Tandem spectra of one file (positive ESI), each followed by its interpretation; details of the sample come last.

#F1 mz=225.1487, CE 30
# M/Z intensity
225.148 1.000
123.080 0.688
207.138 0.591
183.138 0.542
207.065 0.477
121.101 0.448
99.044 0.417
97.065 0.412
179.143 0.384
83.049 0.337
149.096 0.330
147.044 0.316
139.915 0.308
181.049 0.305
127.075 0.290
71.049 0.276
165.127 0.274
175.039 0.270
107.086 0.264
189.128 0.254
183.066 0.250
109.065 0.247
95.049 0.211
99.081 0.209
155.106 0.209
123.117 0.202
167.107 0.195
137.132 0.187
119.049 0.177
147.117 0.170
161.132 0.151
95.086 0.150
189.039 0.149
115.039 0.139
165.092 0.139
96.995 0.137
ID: Ion formula C13H21O3+; adduct and structure open. (p = 0.99). Observed at 141 s.
Annotated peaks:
  71.049 C4H7O+
  83.049 C5H7O+
  95.049 C6H7O+
  95.086 C7H11+
  97.065 C6H9O+
  99.044 C5H7O2+
  99.081 C6H11O+
  107.086 C8H11+
  109.065 C7H9O+
  115.039 C5H7O3+
  119.049 C8H7O+
  121.101 C9H13+
  123.080 C8H11O+
  123.117 C9H15+
  127.075 C7H11O2+ (C6H10O lost)
  137.132 C10H17+ (C3H4O3 lost)
  147.117 C11H15+ (C2H6O3 lost)
  149.096 C10H13O+ (C3H8O2 lost)
  155.106 C9H15O2+ (C4H6O lost)
  161.132 C12H17+ (CH2O2 + H2O lost)
  165.092 C10H13O2+ (C3H8O lost)
  165.127 C11H17O+ (C2H4O2 lost)
  167.107 C10H15O2+ (C3H6O lost)
  179.143 C12H19O+ (CH2O2 lost)
  183.138 C11H19O2+ (C2H2O lost)
  189.128 C13H17O+ (2 H2O lost)
  207.138 C13H19O2+ (H2O lost)
  225.148 precursor

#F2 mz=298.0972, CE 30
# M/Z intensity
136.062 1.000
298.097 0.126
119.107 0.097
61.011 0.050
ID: [M+H]+ of 5'-methylthioadenosine (C11H15N5O3S); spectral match. CSCC1OC(n2cnc3c(N)ncnc32)C(O)C1O No standard was run, so an isomer is possible. Observed at 143 s.
Annotated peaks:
  61.011 C2H5S+
  136.062 C5H6N5+ protonated adenine
  298.097 precursor

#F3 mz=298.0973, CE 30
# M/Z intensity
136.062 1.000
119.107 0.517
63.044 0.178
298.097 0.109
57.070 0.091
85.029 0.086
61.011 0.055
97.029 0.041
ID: Ion C11H16N5O3S+, likely [M+H]+ of C11H15N5O3S; structure open. Class: 5'-deoxyribonucleosides. (p = 1.00). Observed at 139 s.
Annotated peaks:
  57.070 C4H9+
  61.011 C2H5S+
  63.044 C2H7O2+
  85.029 C4H5O2+
  97.029 C5H5O2+
  136.062 C5H6N5+
  298.097 precursor
Candidates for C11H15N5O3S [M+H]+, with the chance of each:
  5'-methylthioadenosine, CSCC1OC(n2cnc3c(N)ncnc32)C(O)C1O (0.22)
  something else (0.78)

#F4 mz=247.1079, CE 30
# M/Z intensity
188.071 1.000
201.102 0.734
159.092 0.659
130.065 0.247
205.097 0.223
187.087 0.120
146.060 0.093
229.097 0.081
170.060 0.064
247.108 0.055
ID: Putatively N-Acetyltryptophan (C13H14N2O3, [M+H]+): [nH]1cc(CC(N=C(C)O)C(=O)O)c2ccccc12. Observed at 142 s.
Annotated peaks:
  130.065 C9H8N+ indolylmethyl (quinolinium)
  146.060 C9H8NO+
  159.092 C10H11N2+ tryptophan immonium
  170.060 C11H8NO+ (C2H7NO2 lost)
  187.087 C11H11N2O+ (C2H4O2 lost)
  188.071 C11H10NO2+ (piece *C(Cc1c[nH]c2ccccc12)C(=O)O)
  201.102 C12H13N2O+ (CH2O2 lost)
  205.097 C11H13N2O2+ (C2H2O lost)
  229.097 C13H13N2O2+ (H2O lost)
  247.108 precursor

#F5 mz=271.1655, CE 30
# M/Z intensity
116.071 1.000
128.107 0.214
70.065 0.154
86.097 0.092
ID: Ion C13H23N2O4+, likely [M+H]+ of C13H22N2O4; structure open. (p = 1.00). Observed at 142 s.
Annotated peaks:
  70.065 C4H8N+
  86.097 C5H12N+
  116.071 C5H10NO2+
  128.107 C7H14NO+
Candidates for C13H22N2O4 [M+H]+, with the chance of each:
  CC(=O)NC(CC(C)C)C(=O)N1CCCC1C(=O)O (0.10)
  CCC(C)C(NC(C)=O)C(=O)N1CCCC1C(=O)O (in silico) (0.07)
  something else (0.83)

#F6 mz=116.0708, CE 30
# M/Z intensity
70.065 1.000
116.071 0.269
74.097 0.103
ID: Ion formula C5H10NO2+; adduct and structure open. Class: Carboxylic acids and derivatives. Possibly formed in the source. (p = 1.00). Observed at 140 s.
Annotated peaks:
  70.065 C4H8N+ (CH2O2 lost)
  116.071 precursor

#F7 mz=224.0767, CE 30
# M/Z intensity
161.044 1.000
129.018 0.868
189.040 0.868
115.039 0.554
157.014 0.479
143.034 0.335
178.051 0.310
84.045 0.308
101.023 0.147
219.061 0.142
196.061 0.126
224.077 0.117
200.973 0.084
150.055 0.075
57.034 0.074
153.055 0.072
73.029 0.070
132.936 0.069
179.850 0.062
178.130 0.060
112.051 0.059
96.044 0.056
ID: Ion formula C7H14NO7+; adduct and structure open. (p = 0.99). Observed at 140 s.
Annotated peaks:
  57.034 C3H5O+
  73.029 C3H5O2+
  101.023 C4H5O3+
  115.039 C5H7O3+
  129.018 C5H5O4+ (C2H9NO3 lost)
  143.034 C6H7O4+ (CH7NO3 lost)
  157.014 C6H5O5+ (CH9NO2 lost)
  161.044 C6H9O5+ (CH5NO2 lost)
  189.040 C7H9O6+ (H2O + NH3 lost)
  224.077 precursor

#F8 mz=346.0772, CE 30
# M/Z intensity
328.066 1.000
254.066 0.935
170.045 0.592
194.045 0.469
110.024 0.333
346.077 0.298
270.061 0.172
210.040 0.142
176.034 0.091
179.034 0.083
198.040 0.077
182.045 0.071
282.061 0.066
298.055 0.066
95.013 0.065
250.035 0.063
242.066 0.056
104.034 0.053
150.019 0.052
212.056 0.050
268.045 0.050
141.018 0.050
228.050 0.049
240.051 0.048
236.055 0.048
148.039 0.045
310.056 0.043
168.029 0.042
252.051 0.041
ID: Ion formula C13H16NO10+; adduct and structure open. (p = 0.93). Observed at 142 s.
Annotated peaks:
  95.013 C5H3O2+
  104.034 C3H6NO3+
  110.024 C5H4NO2+
  141.018 C6H5O4+
  148.039 C8H6NO2+
  150.019 C7H4NO3+
  168.029 C7H6NO4+
  170.045 C7H8NO4+
  176.034 C9H6NO3+
  179.034 C9H7O4+
  182.045 C8H8NO4+
  194.045 C9H8NO4+
  198.040 C8H8NO5+
  210.040 C9H8NO5+
  212.056 C9H10NO5+
  228.050 C9H10NO6+
  236.055 C11H10NO5+
  240.051 C10H10NO6+
  242.066 C10H12NO6+
  250.035 C11H8NO6+ (C2H8O4 lost)
  252.051 C11H10NO6+ (C2H6O4 lost)
  254.066 C11H12NO6+ (C2H4O4 lost)
  268.045 C11H10NO7+ (C2H6O3 lost)
  270.061 C11H12NO7+ (C2H4O3 lost)
  282.061 C12H12NO7+ (CH2O2 + H2O lost)
  298.055 C12H12NO8+ (CH4O2 lost)
  310.056 C13H12NO8+ (2 H2O lost)
  328.066 C13H14NO9+ (H2O lost)
  346.077 precursor

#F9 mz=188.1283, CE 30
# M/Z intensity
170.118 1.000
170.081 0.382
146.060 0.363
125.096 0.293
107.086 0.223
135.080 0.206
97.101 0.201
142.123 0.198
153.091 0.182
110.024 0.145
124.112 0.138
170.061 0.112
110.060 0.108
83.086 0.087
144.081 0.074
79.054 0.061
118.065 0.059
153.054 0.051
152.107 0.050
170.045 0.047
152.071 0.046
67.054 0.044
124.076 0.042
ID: Ion C9H18NO3+, likely [M+H]+ of C9H17NO3; structure open. (p = 0.92). Observed at 143 s.
Annotated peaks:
  67.054 C5H7+
  79.054 C6H7+
  83.086 C6H11+
  97.101 C7H13+ (C2H5NO3 lost)
  107.086 C8H11+ (CH7NO3 lost)
  110.060 C6H8NO+ (C3H10O2 lost)
  118.065 C8H8N+ (CH10O3 lost)
  124.076 C7H10NO+ (C2H8O2 lost)
  124.112 C8H14N+ (CH2O2 + H2O lost)
  125.096 C8H13O+ (CH5NO2 lost)
  135.080 C9H11O+ (2 H2O + NH3 lost)
  142.123 C8H16NO+ (CH2O2 lost)
  152.107 C9H14NO+ (2 H2O lost)
  153.091 C9H13O2+ (H2O + NH3 lost)
  170.118 C9H16NO2+ (H2O lost)

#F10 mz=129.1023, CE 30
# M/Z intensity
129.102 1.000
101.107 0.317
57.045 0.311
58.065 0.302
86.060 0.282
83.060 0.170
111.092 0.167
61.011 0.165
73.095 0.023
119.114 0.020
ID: Ion C6H13N2O+, likely [M+H]+ of C6H12N2O; structure open. (p = 0.89). Observed at 143 s.
Annotated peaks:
  57.045 C2H5N2+ (C4H8O lost)
  58.065 C3H8N+ (C3H5NO lost)
  83.060 C4H7N2+ (C2H6O lost)
  86.060 C4H8NO+ (C2H5N lost)
  101.107 C5H13N2+ (CO lost)
  111.092 C6H11N2+ (H2O lost)
  129.102 precursor

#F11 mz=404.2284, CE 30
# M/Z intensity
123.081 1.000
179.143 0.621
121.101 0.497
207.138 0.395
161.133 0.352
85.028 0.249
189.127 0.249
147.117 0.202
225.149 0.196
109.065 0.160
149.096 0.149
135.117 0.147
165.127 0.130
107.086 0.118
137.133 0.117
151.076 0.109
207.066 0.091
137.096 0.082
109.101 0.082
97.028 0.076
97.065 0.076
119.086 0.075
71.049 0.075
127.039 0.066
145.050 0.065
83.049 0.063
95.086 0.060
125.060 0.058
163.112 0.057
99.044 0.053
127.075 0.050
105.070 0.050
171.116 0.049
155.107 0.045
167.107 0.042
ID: Ion C19H34NO8+, likely [M+NH4]+ of C19H30O8; structure open. (p = 0.96). Observed at 141 s.
Annotated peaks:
  71.049 C4H7O+
  83.049 C5H7O+
  85.028 C4H5O2+
  95.086 C7H11+
  97.028 C5H5O2+
  97.065 C6H9O+
  99.044 C5H7O2+
  105.070 C8H9+
  107.086 C8H11+
  109.065 C7H9O+
  109.101 C8H13+
  119.086 C9H11+
  121.101 C9H13+
  123.081 C8H11O+
  125.060 C7H9O2+
  127.039 C6H7O3+
  127.075 C7H11O2+
  135.117 C10H15+
  137.096 C9H13O+
  137.133 C10H17+
  145.050 C6H9O4+
  147.117 C11H15+
  149.096 C10H13O+
  151.076 C9H11O2+
  155.107 C9H15O2+
  161.133 C12H17+
  163.112 C11H15O+
  165.127 C11H17O+
  167.107 C10H15O2+
  171.116 C13H15+
  179.143 C12H19O+
  189.127 C13H17O+
  207.066 C11H11O4+
  207.138 C13H19O2+
  225.149 C13H21O3+

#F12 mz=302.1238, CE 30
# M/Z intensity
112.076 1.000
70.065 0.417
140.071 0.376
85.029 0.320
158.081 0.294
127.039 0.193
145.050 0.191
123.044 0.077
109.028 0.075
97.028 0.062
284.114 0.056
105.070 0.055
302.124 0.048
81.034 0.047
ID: Ion formula C13H20NO7+; adduct and structure open. (p = 1.00). Observed at 142 s.
Annotated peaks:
  70.065 C4H8N+
  81.034 C5H5O+
  85.029 C4H5O2+
  97.028 C5H5O2+
  105.070 C8H9+
  109.028 C6H5O2+
  112.076 C6H10NO+
  123.044 C7H7O2+
  127.039 C6H7O3+
  140.071 C7H10NO2+
  145.050 C6H9O4+
  158.081 C7H12NO3+
  284.114 C13H18NO6+ (H2O lost)
  302.124 precursor

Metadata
Organism or sample type: Arabidopsis thaliana
Mass spectrometer: Thermo Q Exactive HF hybrid Orbitrap
Sample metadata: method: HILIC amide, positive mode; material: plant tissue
Project: Arabidopsis Nit1 knockout metabolomics
Accession: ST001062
